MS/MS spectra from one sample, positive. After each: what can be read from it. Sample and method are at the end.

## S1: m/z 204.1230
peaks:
- {mz: 204.1231, intensity: 100.0, ann: "C9H18NO4+ precursor"}
- {mz: 99.0445, intensity: 31.0, ann: "C5H7O2+"}
- {mz: 145.0496, intensity: 13.2, ann: "C6H9O4+ (loss of C3H9N)"}
- {mz: 71.0499, intensity: 11.9, ann: "C4H7O+"}
- {mz: 186.1126, intensity: 5.7, ann: "C9H16NO3+ (loss of H2O)"}
- {mz: 127.0392, intensity: 4.1, ann: "C6H7O3+ (loss of C3H11NO)"}
- {mz: 109.0287, intensity: 2.6, ann: "C6H5O2+ (loss of C3H13NO2)"}
- {mz: 85.0290, intensity: 1.3, ann: "C4H5O2+"}
- {mz: 142.1227, intensity: 1.2}
- {mz: 81.0340, intensity: 0.9}
Which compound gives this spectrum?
Composition C9H18NO4+; not identified further. RT 77 s.

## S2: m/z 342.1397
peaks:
- {mz: 85.0290, intensity: 100.0, ann: "C4H5O2+"}
- {mz: 145.0496, intensity: 54.7, ann: "C6H9O4+"}
- {mz: 127.0392, intensity: 37.9, ann: "C6H7O3+"}
- {mz: 97.0289, intensity: 26.7, ann: "C5H5O2+"}
- {mz: 109.0288, intensity: 9.6, ann: "C6H5O2+"}
- {mz: 191.9539, intensity: 9.5}
- {mz: 192.9618, intensity: 9.0}
- {mz: 163.0601, intensity: 8.3, ann: "C6H11O5+"}
- {mz: 91.0395, intensity: 6.3, ann: "C3H7O3+"}
- {mz: 99.0445, intensity: 5.9, ann: "C5H7O2+"}
- {mz: 150.9511, intensity: 5.2}
- {mz: 81.0341, intensity: 5.2, ann: "C5H5O+"}
- {mz: 210.0796, intensity: 5.1}
- {mz: 180.0866, intensity: 4.6, ann: "C6H14NO5+"}
- {mz: 209.9643, intensity: 3.9}
- {mz: 168.9617, intensity: 3.6}
What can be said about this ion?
Ion C12H24NO10+, likely [M+NH4]+ of C12H20O10; structure open. RT 96 s.
Possible structures for C12H20O10 [M+NH4]+ (probability): bis-fructose 2',1:2,1'-dianhydride, OCC1OC2(COC3(CO2)OC(CO)C(O)C3O)C(O)C1O: 11% | OCC1OC(O)C(O)C(O)C1OC1OC2COC(C2O)C1O: 10% | OCC1OC2OCC3(OCC(O)C(O)C3O)OC2C(O)C1O: 10% | OCC1OC2OC3C(OC(CO)C(O)C3O)OC2C(O)C1O: 10% | OCC1OC2OCC3(OC(CO)C(O)C3O)OC2C(O)C1O: 9% | none of these: 50%

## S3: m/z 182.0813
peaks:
- {mz: 136.0757, intensity: 100.0, ann: "C8H10NO+ (loss of CH2O2)"}
- {mz: 123.0443, intensity: 47.0, ann: "C7H7O2+ (loss of C2H5NO)"}
- {mz: 119.0494, intensity: 38.7, ann: "C8H7O+ (loss of CH5NO2)"}
- {mz: 96.0449, intensity: 35.6}
- {mz: 165.0546, intensity: 32.1, ann: "C9H9O3+ (loss of NH3)"}
- {mz: 87.0446, intensity: 30.3}
- {mz: 182.0808, intensity: 26.1, ann: "C9H12NO3+ precursor"}
- {mz: 91.0547, intensity: 23.1, ann: "C7H7+ (loss of C2H5NO3)"}
- {mz: 147.0440, intensity: 20.1, ann: "C9H7O2+ (loss of H2O + NH3)"}
- {mz: 108.0811, intensity: 11.0}
- {mz: 95.0496, intensity: 9.9, ann: "C6H7O+ (loss of C3H5NO2)"}
- {mz: 111.0444, intensity: 9.9}
- {mz: 140.1018, intensity: 7.2}
- {mz: 83.0497, intensity: 3.9}
- {mz: 124.0395, intensity: 3.9}
- {mz: 137.0597, intensity: 3.0}
What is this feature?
Formula C9H11NO3, ion [M+H]+. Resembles Tyrosine (NC(Cc1ccc(O)cc1)C(=O)O) but not peak for peak; possibly an isomer. Compound class: Organic acids and derivatives > Carboxylic acids and derivatives. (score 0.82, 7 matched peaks). RT 97 s.

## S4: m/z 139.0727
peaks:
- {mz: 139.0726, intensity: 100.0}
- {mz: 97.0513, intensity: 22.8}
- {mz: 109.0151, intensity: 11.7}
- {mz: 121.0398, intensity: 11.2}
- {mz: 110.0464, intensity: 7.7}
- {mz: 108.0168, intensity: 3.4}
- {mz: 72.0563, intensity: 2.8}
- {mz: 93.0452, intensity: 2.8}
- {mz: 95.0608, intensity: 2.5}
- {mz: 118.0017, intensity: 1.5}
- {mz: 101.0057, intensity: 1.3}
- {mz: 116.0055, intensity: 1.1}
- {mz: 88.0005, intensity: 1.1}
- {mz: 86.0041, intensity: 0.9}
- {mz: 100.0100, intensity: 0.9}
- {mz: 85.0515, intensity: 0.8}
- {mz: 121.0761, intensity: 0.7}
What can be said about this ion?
Composition C4H7N6+; not identified further. May be an in-source fragment. RT 100 s.

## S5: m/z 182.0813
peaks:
- {mz: 138.0551, intensity: 100.0, ann: "C7H8NO2+ (loss of C2H4O)"}
- {mz: 156.0883, intensity: 23.0}
- {mz: 141.0646, intensity: 21.0}
- {mz: 81.0341, intensity: 15.8, ann: "C5H5O+"}
- {mz: 166.0493, intensity: 13.1, ann: "C8H8NO3+ (loss of CH4)"}
- {mz: 94.0657, intensity: 12.1, ann: "C6H8N+ (loss of C3H4O3)"}
- {mz: 120.0447, intensity: 10.1, ann: "C7H6NO+ (loss of C2H6O2)"}
- {mz: 120.0259, intensity: 9.5}
- {mz: 166.0858, intensity: 9.4}
- {mz: 111.0207, intensity: 9.2}
- {mz: 70.0666, intensity: 8.6}
- {mz: 110.0605, intensity: 8.5, ann: "C6H8NO+ (loss of C3H4O2)"}
- {mz: 124.0763, intensity: 7.5, ann: "C7H10NO+ (loss of C2H2O2)"}
- {mz: 166.0688, intensity: 7.4}
- {mz: 134.0603, intensity: 6.7, ann: "C8H8NO+ (loss of CH4O2)"}
- {mz: 138.0916, intensity: 6.5, ann: "C8H12NO+ (loss of CO2)"}
- {mz: 101.0602, intensity: 6.0, ann: "C5H9O2+ (loss of C4H3NO)"}
- {mz: 86.0971, intensity: 5.9}
- {mz: 132.0257, intensity: 5.6}
- {mz: 121.0654, intensity: 5.2, ann: "C8H9O+ (loss of CH3NO2)"}
- {mz: 166.0977, intensity: 5.1}
- {mz: 95.0497, intensity: 4.8, ann: "C6H7O+ (loss of C3H5NO2)"}
Identity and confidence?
Ion C9H12NO3+, likely [M+H]+ of C9H11NO3; structure open. RT 113 s.

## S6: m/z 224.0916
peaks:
- {mz: 178.0863, intensity: 100.0, ann: "C10H12NO2+ (loss of CH2O2)"}
- {mz: 224.0917, intensity: 32.9, ann: "C11H14NO4+ precursor"}
- {mz: 137.0598, intensity: 27.2, ann: "C8H9O2+ (loss of C3H5NO2)"}
- {mz: 161.0597, intensity: 4.9, ann: "C10H9O2+ (loss of CH5NO2)"}
- {mz: 91.0548, intensity: 4.2, ann: "C7H7+"}
- {mz: 135.0441, intensity: 3.8}
- {mz: 119.0494, intensity: 3.3}
- {mz: 88.0762, intensity: 3.3}
What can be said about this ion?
Ion C11H14NO4+, likely [M+H]+ of C11H13NO4; structure open. Class: Tetrahydroisoquinolines. RT 114 s.
Possible structures for C11H13NO4 [M+H]+ (probability): CC1(C(=O)O)NCCc2cc(O)c(O)cc21: 49% | CC1NC(C(=O)O)Cc2cc(O)c(O)cc21: 14% | none of these: 37%

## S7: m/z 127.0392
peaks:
- {mz: 109.0287, intensity: 100.0, ann: "C6H5O2+ (loss of H2O)"}
- {mz: 81.0340, intensity: 51.1, ann: "C5H5O+ (loss of CH2O2)"}
- {mz: 81.0704, intensity: 38.3}
- {mz: 127.0391, intensity: 33.7, ann: "C6H7O3+ precursor"}
- {mz: 109.0650, intensity: 27.5}
- {mz: 79.0548, intensity: 13.1}
- {mz: 85.0514, intensity: 12.6}
- {mz: 99.0808, intensity: 3.8}
- {mz: 71.0498, intensity: 3.1}
Annotation?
Composition C6H7O3+; not identified further. RT 121 s.

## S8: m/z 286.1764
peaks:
- {mz: 70.0658, intensity: 100.0, ann: "C4H8N+"}
- {mz: 187.1078, intensity: 72.5, ann: "C8H15N2O3+ (loss of C5H9NO)"}
- {mz: 136.0618, intensity: 68.1}
- {mz: 110.0604, intensity: 52.7, ann: "C6H8NO+"}
- {mz: 169.1335, intensity: 22.5, ann: "C9H17N2O+"}
- {mz: 72.0814, intensity: 19.5, ann: "C4H10N+"}
- {mz: 286.1755, intensity: 17.3, ann: "C13H24N3O4+ precursor"}
- {mz: 197.1285, intensity: 14.9, ann: "C10H17N2O2+ (loss of C3H7NO2)"}
- {mz: 254.1021, intensity: 7.8}
- {mz: 97.0288, intensity: 7.2, ann: "C5H5O2+"}
- {mz: 71.0498, intensity: 3.1}
What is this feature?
Ion C13H24N3O4+, likely [M+H]+ of C13H23N3O4; structure open. RT 123 s.
Possible structures for C13H23N3O4 [M+H]+ (probability): Val-Pro-Ala, CC(NC(=O)C1CCCN1C(=O)C(N)C(C)C)C(=O)O: 46% | none of these: 54%

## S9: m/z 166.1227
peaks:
- {mz: 121.0649, intensity: 100.0, ann: "C8H9O+ (loss of C2H7N)"}
- {mz: 166.1226, intensity: 12.2, ann: "C10H16NO+ precursor"}
- {mz: 124.0475, intensity: 10.9}
- {mz: 93.0703, intensity: 7.3, ann: "C7H9+ (loss of C3H7NO)"}
- {mz: 120.0527, intensity: 5.6}
- {mz: 96.0529, intensity: 5.1}
- {mz: 95.0496, intensity: 4.0}
- {mz: 91.0547, intensity: 3.3}
- {mz: 103.0546, intensity: 3.2}
- {mz: 123.0441, intensity: 3.1}
Annotation?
Composition C10H16NO+; not identified further. RT 127 s.

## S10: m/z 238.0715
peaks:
- {mz: 86.0606, intensity: 100.0, ann: "C4H8NO+"}
- {mz: 109.0287, intensity: 26.7, ann: "C6H5O2+"}
- {mz: 192.0655, intensity: 23.9, ann: "C10H10NO3+ (loss of CH2O2)"}
- {mz: 238.0710, intensity: 22.2, ann: "C11H12NO5+ precursor"}
- {mz: 164.0705, intensity: 17.4, ann: "C9H10NO2+ (loss of C2H2O3)"}
- {mz: 154.0499, intensity: 15.1, ann: "C7H8NO3+ (loss of C4H4O2)"}
- {mz: 81.0341, intensity: 7.8, ann: "C5H5O+"}
- {mz: 84.0450, intensity: 6.4, ann: "C4H6NO+"}
- {mz: 147.0634, intensity: 5.3}
- {mz: 97.0289, intensity: 5.1, ann: "C5H5O2+"}
- {mz: 126.0551, intensity: 4.7, ann: "C6H8NO2+"}
- {mz: 147.0446, intensity: 3.8}
- {mz: 146.0601, intensity: 3.7}
- {mz: 108.0448, intensity: 3.4}
- {mz: 114.0552, intensity: 3.2}
What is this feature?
Composition C11H12NO5+; not identified further. RT 145 s.

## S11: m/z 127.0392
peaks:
- {mz: 109.0287, intensity: 100.0, ann: "C6H5O2+ (loss of H2O)"}
- {mz: 81.0341, intensity: 54.3, ann: "C5H5O+ (loss of CH2O2)"}
- {mz: 127.0391, intensity: 33.9, ann: "C6H7O3+ precursor"}
- {mz: 91.0547, intensity: 6.1}
- {mz: 85.0514, intensity: 5.4}
- {mz: 99.0445, intensity: 3.3}
- {mz: 81.0704, intensity: 3.1}
What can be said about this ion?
Composition C6H7O3+; not identified further. RT 146 s.

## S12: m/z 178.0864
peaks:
- {mz: 88.0399, intensity: 100.0, ann: "C3H6NO2+ (loss of C7H6)"}
- {mz: 120.0810, intensity: 40.1, ann: "C8H10N+ (loss of C2H2O2)"}
- {mz: 163.0753, intensity: 37.3}
- {mz: 162.0913, intensity: 27.8}
- {mz: 152.0706, intensity: 21.6, ann: "C8H10NO2+ (loss of C2H2)"}
- {mz: 134.0965, intensity: 18.2, ann: "C9H12N+ (loss of CO2)"}
- {mz: 121.0650, intensity: 16.8, ann: "C8H9O+ (loss of C2H3NO)"}
- {mz: 145.0649, intensity: 14.3}
- {mz: 134.0602, intensity: 12.0, ann: "C8H8NO+ (loss of C2H4O)"}
- {mz: 108.0448, intensity: 11.8, ann: "C6H6NO+ (loss of C4H6O)"}
- {mz: 116.0709, intensity: 11.5}
- {mz: 117.0702, intensity: 11.2, ann: "C9H9+ (loss of CH3NO2)"}
- {mz: 163.0424, intensity: 8.2}
- {mz: 106.0656, intensity: 7.4, ann: "C7H8N+ (loss of C3H4O2)"}
- {mz: 147.0677, intensity: 7.3}
- {mz: 137.0836, intensity: 6.9}
- {mz: 137.0471, intensity: 6.5}
- {mz: 135.0442, intensity: 5.2, ann: "C8H7O2+ (loss of C2H5N)"}
- {mz: 70.0658, intensity: 4.8, ann: "C4H8N+"}
- {mz: 152.0538, intensity: 4.7}
- {mz: 160.0759, intensity: 4.4, ann: "C10H10NO+ (loss of H2O)"}
- {mz: 162.0545, intensity: 4.0, ann: "C9H8NO2+ (loss of CH4)"}
Annotation?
Composition C10H12NO2+; not identified further. May be an in-source fragment. RT 169 s.

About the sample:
Study organism: Streptomyces
Acquired on: Q Exactive
Genotype: wild type
Extract: methanol
Title: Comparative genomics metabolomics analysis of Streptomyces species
